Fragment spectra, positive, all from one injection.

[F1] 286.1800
286.180, 100 (C18H24NO2+ precursor) | 202.086, 7 (C12H12NO2+ (C6H12 lost)) | 201.078, 10 | 200.071, 15 | 198.092, 16
188.072, 10 | 184.075, 12 (C12H10NO+) | 175.063, 16 (C10H9NO2+•) | 172.075, 11 (C11H10NO+) | 162.055, 7 (C9H8NO2+)
160.074, 5 | 159.067, 21 (C10H9NO+•) | 158.060, 14 (C10H8NO+) | 144.045, 5 (C9H6NO+)
Call: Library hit: CCCCCC=CCc1c(C)c(O)c2ccccc2[n+]1[O-]; C18H23NO2; [M+H]+. A positional isomer or stereoisomer could give the same spectrum. It comes off at 355 s.

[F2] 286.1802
286.180, 100 (C18H24NO2+ precursor) | 212.107, 13 (C14H14NO+ (C4H10O lost)) | 198.092, 19 | 188.071, 10 (C11H10NO2+ (C7H14 lost)) | 185.081, 7
184.076, 23 (C12H10NO+) | 183.069, 7 | 175.062, 22 (C10H9NO2+•) | 172.076, 18 (C11H10NO+) | 162.055, 9 (C9H8NO2+)
160.075, 12 (C10H10NO+) | 159.068, 35 (C10H9NO+•) | 158.060, 24 (C10H8NO+) | 144.045, 9 (C9H6NO+)
Call: Level 2: C18H23NO2 | [M+H]+ | CCCCCC=CCc1c(C)c(O)c2ccccc2[n+]1[O-] Stereochemistry is not determined. It comes off at 357 s.

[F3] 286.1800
286.180, 100 (C18H24NO2+ precursor) | 240.139, 6 (C16H18NO+ (C2H6O lost)) | 212.108, 6 | 198.091, 36 (C13H12NO+ (C5H12O lost)) | 185.083, 12 (C12H11NO+•)
184.075, 29 (C12H10NO+) | 175.062, 7 (C10H9NO2+•) | 174.055, 7 (C10H8NO2+) | 172.075, 14 (C11H10NO+) | 162.055, 9 (C9H8NO2+)
160.074, 7 | 159.068, 21 (C10H9NO+•) | 158.060, 15 (C10H8NO+) | 146.060, 6 (C9H8NO+)
Call: Level 2: C18H23NO2 | [M+H]+ | CCCCCC=CCc1c(C)c(O)c2ccccc2[n+]1[O-]. It comes off at 362 s.

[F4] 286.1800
286.180, 100 (C18H24NO2+ precursor) | 212.107, 10 (C14H14NO+ (C4H10O lost)) | 199.096, 7 | 198.091, 51 (C13H12NO+ (C5H12O lost)) | 186.055, 7 (C11H8NO2+)
185.082, 12 | 184.075, 38 (C12H10NO+) | 183.067, 8 (C12H9NO+•) | 175.062, 7 (C10H9NO2+•) | 172.075, 13 (C11H10NO+)
162.055, 9 (C9H8NO2+) | 159.067, 25 (C10H9NO+•) | 158.060, 15 (C10H8NO+) | 146.060, 7 (C9H8NO+)
Call: C18H23NO2, [M+H]+, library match (level 2). SMILES c1(CC=CCCCCC)c(C)c(O)c2ccccc2[n+]1[O-]. It comes off at 363 s.

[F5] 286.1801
286.180, 100 (C18H24NO2+ precursor) | 240.137, 7 (C16H18NO+ (C2H6O lost)) | 226.123, 7 (C15H16NO+ (C3H8O lost)) | 212.107, 7 (C14H14NO+ (C4H10O lost)) | 199.096, 8
198.091, 55 (C13H12NO+ (C5H12O lost)) | 186.055, 9 (C11H8NO2+) | 185.082, 11 | 184.075, 40 (C12H10NO+) | 183.068, 7 (C12H9NO+•)
172.075, 10 (C11H10NO+) | 162.055, 9 (C9H8NO2+) | 159.068, 22 (C10H9NO+•) | 158.060, 14 (C10H8NO+)
Call: [M+H]+ of C18H23NO2; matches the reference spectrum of CCCCCC=CCc1c(C)c(O)c2ccccc2[n+]1[O-]. Stereochemistry is not determined. It comes off at 365 s.

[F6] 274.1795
274.179, 100 (C17H24NO2+ precursor) | 202.086, 3 (C12H12NO2+ (C5H12 lost)) | 189.078, 4 | 188.070, 9 (C11H10NO2+ (C6H14 lost)) | 176.067, 4
175.062, 49 (C10H9NO2+•) | 174.055, 2 | 146.060, 2 (C9H8NO+)
Call: Ion C17H24NO2+, likely [M+H]+ of C17H23NO2; structure open. Likely class: Quinolines and derivatives. (p = 0.98). It comes off at 370 s.
Candidates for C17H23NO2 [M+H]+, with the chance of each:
  3-hydroxy-2-octyl-1H-quinolin-4-one, CCCCCCCCc1nc2ccccc2c(O)c1O (in silico), p=10%
  CCCCCCCc1[nH]c2ccccc2c(=O)c1OC (in silico), p=3%
  none of these, p=87%

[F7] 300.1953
300.196, 100 (C19H26NO2+ precursor) | 216.102, 11 (C13H14NO2+ (C6H12 lost)) | 212.105, 14 | 198.092, 21 (C13H12NO+) | 175.062, 18 (C10H9NO2+•)
174.053, 12 | 172.075, 22 (C11H10NO+) | 162.054, 15 (C9H8NO2+) | 160.074, 25 | 159.068, 47 (C10H9NO+•)
158.060, 17 (C10H8NO+) | 146.059, 14 (C9H8NO+) | 144.046, 13 | 132.046, 10
Call: Ion C19H26NO2+, likely [M+H]+ of C19H25NO2; structure open. (p = 0.93). It comes off at 370 s.
Candidates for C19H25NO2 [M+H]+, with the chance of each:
  1-hydroxy-3-methyl-2-[(E)-non-2-enyl]quinolin-4-one, CCCCCCC=CCc1c(C)c(=O)c2ccccc2n1O, p=15%
  CCCCCCCCC=Cc1cc(=O)c2ccccc2n1O (in silico), p=7%
  none of these, p=78%

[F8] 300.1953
300.195, 100 (C19H26NO2+ precursor) | 216.101, 22 (C13H14NO2+ (C6H12 lost)) | 212.107, 11 (C14H14NO+ (C5H12O lost)) | 198.090, 19 (C13H12NO+) | 188.071, 15 (C11H10NO2+)
184.075, 15 (C12H10NO+) | 175.062, 18 (C10H9NO2+•) | 172.074, 23 | 162.054, 14 (C9H8NO2+) | 160.074, 21
159.068, 64 (C10H9NO+•) | 158.060, 31 (C10H8NO+) | 146.061, 10 | 132.044, 13 (C8H6NO+)
Call: Ion C19H26NO2+, likely [M+H]+ of C19H25NO2; structure open. (p = 0.94). It comes off at 372 s.
Candidates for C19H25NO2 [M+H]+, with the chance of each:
  1-hydroxy-3-methyl-2-[(E)-non-2-enyl]quinolin-4-one, CCCCCCC=CCc1c(C)c(=O)c2ccccc2n1O, p=15%
  CCCCCCCCC=Cc1cc(=O)c2ccccc2n1O (in silico), p=7%
  none of these, p=78%

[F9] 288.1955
288.196, 100 (C18H26NO2+ precursor) | 270.185, 3 (C18H24NO+ (H2O lost)) | 200.106, 1 (C13H14NO+ (C5H12O lost)) | 187.095, 2 | 186.091, 10 (C12H12NO+)
175.064, 4 | 173.083, 2 | 172.075, 9 (C11H10NO+) | 162.055, 11 (C9H8NO2+) | 160.071, 5
159.068, 48 (C10H9NO+•) | 158.060, 4 (C10H8NO+) | 144.045, 5 (C9H6NO+)
Call: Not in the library, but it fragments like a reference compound (CCCCCCCCCc1c(C)c(O)c2ccccc2[n+]1[O-]) offset by -14.0157 = -CH2. Likely C18H25NO2, observed as [M+H]+. Likely change: one CH2 fewer (demethylated form or lower homolog). Treat the relationship as a lead only. It comes off at 373 s.

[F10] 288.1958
288.196, 100 (C18H26NO2+ precursor) | 270.185, 2 (C18H24NO+ (H2O lost)) | 214.123, 2 | 186.091, 12 (C12H12NO+) | 175.062, 2
173.082, 3 | 172.075, 10 (C11H10NO+) | 162.055, 13 (C9H8NO2+) | 160.072, 4 | 159.068, 54 (C10H9NO+•)
158.060, 3 (C10H8NO+) | 144.044, 4 (C9H6NO+)
Call: The ion is C18H26NO2+. (p = 1.00). It comes off at 375 s.

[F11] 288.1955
288.195, 100 (C18H26NO2+ precursor) | 270.185, 2 | 214.122, 2 | 186.091, 11 (C12H12NO+) | 175.062, 3
173.082, 3 | 172.075, 10 (C11H10NO+) | 162.055, 11 (C9H8NO2+) | 160.071, 4 | 159.068, 55 (C10H9NO+•)
158.060, 3 (C10H8NO+) | 144.044, 5 (C9H6NO+)
Call: The ion is C18H26NO2+. (p = 1.00). It comes off at 376 s.

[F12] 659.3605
659.363, 100 (C31H56NaO13+ precursor) | 625.201, 5 | 513.305, 18 (C27H45O9+) | 503.244, 4 (C22H40NaO11+) | 490.237, 4
489.235, 7 | 475.220, 3 | 368.253, 6 | 367.248, 29 (C21H35O5+) | 343.168, 5 (C24H23O2+)
316.110, 4 | 315.106, 28 | 197.115, 7 (C9H18NaO3+) | 187.058, 4 (C6H12NaO5+)
Call: Ion C31H56NaO13+, likely [M+Na]+ of C31H56O13; structure open. (p = 0.99). It comes off at 387 s.
Candidates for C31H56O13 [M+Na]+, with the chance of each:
  CCCCCCCC(CC(=O)O)OC(=O)CC(CCCCCC)OC1OC(C)C(O)C(O)C1OC1OC(C)C(O)C(O)C1O (in silico), p=10%
  CCCCCCCC(CC(=O)OC(CCCCCC)CC(=O)O)OC1OC(C)C(O)C(O)C1OC1OC(C)C(O)C(O)C1O (in silico), p=3%
  none of these, p=87%

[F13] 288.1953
288.195, 100 (C18H26NO2+ precursor) | 286.180, 2 | 200.110, 1 | 189.078, 3 (C11H11NO2+•) | 188.070, 7 (C11H10NO2+)
186.092, 5 (C12H12NO+) | 176.067, 3 | 175.063, 18 (C10H9NO2+•) | 173.082, 2 | 172.075, 7 (C11H10NO+)
162.055, 9 (C9H8NO2+) | 160.073, 2 | 159.068, 16 (C10H9NO+•) | 146.059, 2 (C9H8NO+)
Call: The ion is C18H26NO2+. Likely class: Quinolines and derivatives. (p = 1.00). It comes off at 389 s.

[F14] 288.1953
288.196, 100 (C18H26NO2+ precursor) | 189.076, 2 | 188.070, 5 (C11H10NO2+) | 176.067, 3 | 175.063, 25 (C10H9NO2+•)
174.055, 1 | 162.055, 1 (C9H8NO2+) | 159.068, 2 | 147.067, 2 | 146.059, 1 (C9H8NO+)
Call: The ion is C18H26NO2+. (p = 1.00). It comes off at 393 s.

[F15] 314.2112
314.212, 100 (C20H28NO2+ precursor) | 296.202, 7 | 216.103, 10 | 198.092, 7 (C13H12NO+) | 188.072, 8
186.091, 7 (C12H12NO+) | 183.068, 6 (C12H9NO+•) | 175.062, 10 (C10H9NO2+•) | 173.082, 8 | 172.076, 28 (C11H10NO+)
162.054, 9 (C9H8NO2+) | 160.074, 15 | 159.068, 56 (C10H9NO+•) | 132.045, 8 (C8H6NO+)
Call: Ion C20H28NO2+, likely [M+H]+ of C20H27NO2; structure open. Likely class: Quinolines and derivatives. (p = 0.92). It comes off at 393 s.
Candidates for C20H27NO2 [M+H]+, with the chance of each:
  2-((Z)-undec-4'-enyl)-4-hydroxyquinoline N-oxide, CCCCCCC=CCCCc1cc(O)c2ccccc2[n+]1[O-], p=30%
  none of these, p=70%

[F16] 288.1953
288.195, 100 (C18H26NO2+ precursor) | 189.077, 2 | 188.070, 5 (C11H10NO2+) | 176.067, 3 | 175.062, 23 (C10H9NO2+•)
162.054, 1 | 159.068, 2 | 147.068, 2 | 146.062, 1
Call: The ion is C18H26NO2+. (p = 1.00). It comes off at 394 s.

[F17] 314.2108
314.211, 100 (C20H28NO2+ precursor) | 296.201, 10 (C20H26NO+ (H2O lost)) | 216.101, 6 (C13H14NO2+ (C7H14 lost)) | 198.090, 7 (C13H12NO+) | 188.070, 7 (C11H10NO2+)
186.090, 6 | 184.074, 7 | 175.062, 10 (C10H9NO2+•) | 174.054, 6 (C10H8NO2+) | 172.075, 26 (C11H10NO+)
162.055, 10 (C9H8NO2+) | 160.074, 11 | 159.068, 47 (C10H9NO+•) | 158.060, 9 (C10H8NO+)
Call: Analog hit: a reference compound | CCCCCC=CCc1c(C)c(O)c2ccccc2[n+]1[O-] | [M+H]+ | delta +28.0313 | +C2H4. So [M+H]+ of C20H27NO2. The scaffold is a hypothesis. It comes off at 394 s.

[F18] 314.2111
314.211, 100 (C20H28NO2+ precursor) | 296.201, 7 (C20H26NO+ (H2O lost)) | 216.101, 6 (C13H14NO2+ (C7H14 lost)) | 198.091, 9 (C13H12NO+) | 188.070, 6 (C11H10NO2+)
186.091, 5 (C12H12NO+) | 184.074, 7 (C12H10NO+) | 175.062, 11 (C10H9NO2+•) | 174.055, 7 (C10H8NO2+) | 172.075, 29 (C11H10NO+)
162.055, 9 (C9H8NO2+) | 160.074, 11 | 159.067, 53 (C10H9NO+•) | 158.060, 11 (C10H8NO+)
Call: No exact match. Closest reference: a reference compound, CCCCCC=CCc1c(C)c(O)c2ccccc2[n+]1[O-] ([M+H]+ 286.1802), shifted by +28.0313 (+C2H4). Likely C20H27NO2, observed as [M+H]+. The link is tentative. It comes off at 396 s.

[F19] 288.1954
288.195, 100 (C18H26NO2+ precursor) | 189.076, 1 | 188.071, 4 (C11H10NO2+) | 176.067, 2 | 175.062, 21 (C10H9NO2+•)
159.068, 2 | 147.069, 2 | 146.059, 1 (C9H8NO+)
Call: The ion is C18H26NO2+. (p = 1.00). It comes off at 396 s.

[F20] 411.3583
411.356, 30 (C24H47N2O3+ precursor) | 348.327, 35 | 277.070, 6 | 237.067, 7 | 147.112, 18 (C6H15N2O2+)
140.072, 6 | 136.031, 7 | 131.090, 11 | 130.085, 70 (C6H12NO2+) | 121.104, 6
107.971, 10 | 107.083, 6 | 93.071, 10 | 84.081, 100 (C5H10N+)
Call: Ion C24H47N2O3+, likely [M+H]+ of C24H46N2O3; structure open. Likely class: Carboxylic acids and derivatives. (p = 0.98). It comes off at 397 s.

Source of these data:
Source: Pseudomonas aeruginosa
Instrument: impact
This injection: time: 72 h; medium: LB; setting: static 24-well plate, 37 C; strain: PAO1
Title: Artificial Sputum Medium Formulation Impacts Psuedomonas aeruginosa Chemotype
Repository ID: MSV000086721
